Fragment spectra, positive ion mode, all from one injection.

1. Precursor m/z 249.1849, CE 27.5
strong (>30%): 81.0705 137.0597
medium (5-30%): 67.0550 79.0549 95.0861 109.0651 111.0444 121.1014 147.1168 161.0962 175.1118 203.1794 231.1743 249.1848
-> Ion formula C16H25O2+; adduct and structure open.

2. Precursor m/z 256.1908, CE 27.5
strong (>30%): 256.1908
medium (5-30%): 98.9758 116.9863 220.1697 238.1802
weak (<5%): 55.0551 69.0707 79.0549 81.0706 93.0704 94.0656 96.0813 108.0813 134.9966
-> Fragment formulas: 238.1802 C14H24NO2+, 220.1697 C14H22NO+, 96.0813 C6H10N+. Ion formula C14H26NO3+; adduct and structure open.

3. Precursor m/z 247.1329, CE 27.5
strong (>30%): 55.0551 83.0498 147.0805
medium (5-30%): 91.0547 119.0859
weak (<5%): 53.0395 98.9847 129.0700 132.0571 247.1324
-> Main product ions: 147.0805 C10H11O+, 119.0859 C9H11+, 91.0547 C7H7+, 83.0498 C5H7O+, 55.0551 C4H7+. Ion formula C15H19O3+; adduct and structure open.
Structure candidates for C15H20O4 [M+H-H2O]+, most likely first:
- CC=C(C)C(=O)OCC(C)(O)c1ccc(C)cc1O, p=10%
- none of these, p=90%

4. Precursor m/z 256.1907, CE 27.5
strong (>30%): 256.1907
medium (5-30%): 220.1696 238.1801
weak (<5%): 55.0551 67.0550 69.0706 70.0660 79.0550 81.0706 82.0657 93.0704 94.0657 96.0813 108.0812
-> Ion formula C14H26NO3+; adduct and structure open.

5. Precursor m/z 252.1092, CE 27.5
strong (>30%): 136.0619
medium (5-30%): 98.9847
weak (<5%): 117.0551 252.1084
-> C10H13N5O3, seen as [M+H]+. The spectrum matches Deoxyadenosine, Nc1ncnc2c1ncn2C1CC(O)C(CO)O1 (MSI level 2). Ambiguous: 5'-deoxyadenosine (CC1OC(n2cnc3c(N)ncnc32)C(O)C1O) fits too.

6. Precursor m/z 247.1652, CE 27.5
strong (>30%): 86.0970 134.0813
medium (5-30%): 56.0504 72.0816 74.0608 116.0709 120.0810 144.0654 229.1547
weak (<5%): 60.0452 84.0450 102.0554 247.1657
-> Ion C11H23N2O4+, likely [M+H]+ of C11H22N2O4; structure open. Class: Carboxylic acids and derivatives.
Structure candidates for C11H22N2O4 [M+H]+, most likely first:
- CCC(C)C(N)C(=O)NC(C(=O)OC)C(C)O (in silico), p=10%
- none of these, p=90%

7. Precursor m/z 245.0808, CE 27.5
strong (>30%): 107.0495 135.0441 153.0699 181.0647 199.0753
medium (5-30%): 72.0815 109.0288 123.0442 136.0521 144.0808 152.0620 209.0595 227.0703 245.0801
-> Ion C14H13O4+, likely [M+H]+ of C14H12O4; structure open.
Structure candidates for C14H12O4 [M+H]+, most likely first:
- piceatannol, Oc1cc(O)cc(C=Cc2ccc(O)c(O)c2)c1, p=13%
- 3-[2-(2,3-dihydroxyphenyl)ethenyl]benzene-1,2-diol, Oc1cccc(C=Cc2cccc(O)c2O)c1O, p=6%
- none of these, p=81%

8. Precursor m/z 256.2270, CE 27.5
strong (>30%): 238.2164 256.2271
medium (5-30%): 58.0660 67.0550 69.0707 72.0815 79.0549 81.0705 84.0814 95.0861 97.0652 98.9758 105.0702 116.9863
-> Ion formula C15H30NO2+; adduct and structure open.

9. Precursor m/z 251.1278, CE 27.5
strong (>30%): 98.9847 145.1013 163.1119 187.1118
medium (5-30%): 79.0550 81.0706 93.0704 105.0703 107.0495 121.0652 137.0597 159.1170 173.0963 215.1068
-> Ion formula C14H19O4+; adduct and structure open.

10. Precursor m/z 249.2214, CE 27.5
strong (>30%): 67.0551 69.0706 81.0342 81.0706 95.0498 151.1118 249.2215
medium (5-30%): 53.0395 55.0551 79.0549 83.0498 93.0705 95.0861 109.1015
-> Fragments: 81.0706 C6H9+, 81.0342 C5H5O+. Ion formula C17H29O+; adduct and structure open.

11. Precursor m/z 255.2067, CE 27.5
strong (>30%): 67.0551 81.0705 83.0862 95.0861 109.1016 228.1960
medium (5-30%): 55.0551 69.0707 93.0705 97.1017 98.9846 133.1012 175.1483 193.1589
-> Ion formula C14H27N2O2+; adduct and structure open.

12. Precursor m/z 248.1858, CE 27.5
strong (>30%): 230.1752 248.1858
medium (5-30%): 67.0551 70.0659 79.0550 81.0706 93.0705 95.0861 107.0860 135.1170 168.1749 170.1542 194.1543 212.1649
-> Ion C12H26NO4+, likely [M+H]+ of C12H25NO4; structure open.

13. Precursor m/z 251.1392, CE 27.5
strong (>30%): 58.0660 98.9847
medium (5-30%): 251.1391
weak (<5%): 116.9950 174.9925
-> No confident match or formula.

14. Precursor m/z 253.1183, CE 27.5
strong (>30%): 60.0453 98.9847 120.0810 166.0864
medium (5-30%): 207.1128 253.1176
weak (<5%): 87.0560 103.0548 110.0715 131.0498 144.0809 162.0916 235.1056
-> Ser-phe, NC(CO)C(=O)NC(Cc1ccccc1)C(=O)O or a close isomer (C12H16N2O4, [M+H]+). Class: Carboxylic acids and derivatives.
Structure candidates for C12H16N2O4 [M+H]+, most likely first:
- Ser-phe, NC(CO)C(=O)NC(Cc1ccccc1)C(=O)O, p=91%
- none of these, p=9%

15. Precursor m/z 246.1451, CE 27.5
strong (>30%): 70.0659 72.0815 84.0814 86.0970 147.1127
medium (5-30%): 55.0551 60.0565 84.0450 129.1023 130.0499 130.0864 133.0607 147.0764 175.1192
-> Ion C10H20N3O4+, likely [M+H]+ of C10H19N3O4; structure open.

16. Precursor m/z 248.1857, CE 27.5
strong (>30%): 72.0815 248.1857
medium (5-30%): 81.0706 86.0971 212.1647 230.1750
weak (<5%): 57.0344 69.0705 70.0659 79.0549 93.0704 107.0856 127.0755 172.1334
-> Ion C12H26NO4+, likely [M+H]+ of C12H25NO4; structure open.

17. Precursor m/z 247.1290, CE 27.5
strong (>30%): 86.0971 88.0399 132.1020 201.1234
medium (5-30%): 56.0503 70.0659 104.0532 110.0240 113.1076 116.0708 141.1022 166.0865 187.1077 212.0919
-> Level 3: C10H18N2O5 | [M+H]+ | aspartylleucine or isomer | C(C)(C)CC(NC(=O)C(N)CC(=O)O)C(=O)O.

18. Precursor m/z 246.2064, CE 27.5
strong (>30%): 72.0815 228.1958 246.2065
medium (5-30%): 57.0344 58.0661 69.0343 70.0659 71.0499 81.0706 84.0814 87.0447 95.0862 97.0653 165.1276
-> Ion C13H28NO3+, likely [M+H]+ of C13H27NO3; structure open.

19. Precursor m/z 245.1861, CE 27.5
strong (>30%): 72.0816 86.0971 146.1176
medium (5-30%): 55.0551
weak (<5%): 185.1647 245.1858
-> Ion C12H25N2O3+, likely [M+H]+ of C12H24N2O3; structure open. Class: Carboxylic acids and derivatives.

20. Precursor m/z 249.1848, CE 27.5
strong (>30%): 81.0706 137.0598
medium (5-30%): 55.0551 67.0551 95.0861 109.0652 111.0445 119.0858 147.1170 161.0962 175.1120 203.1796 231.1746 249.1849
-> Ion formula C16H25O2+; adduct and structure open.
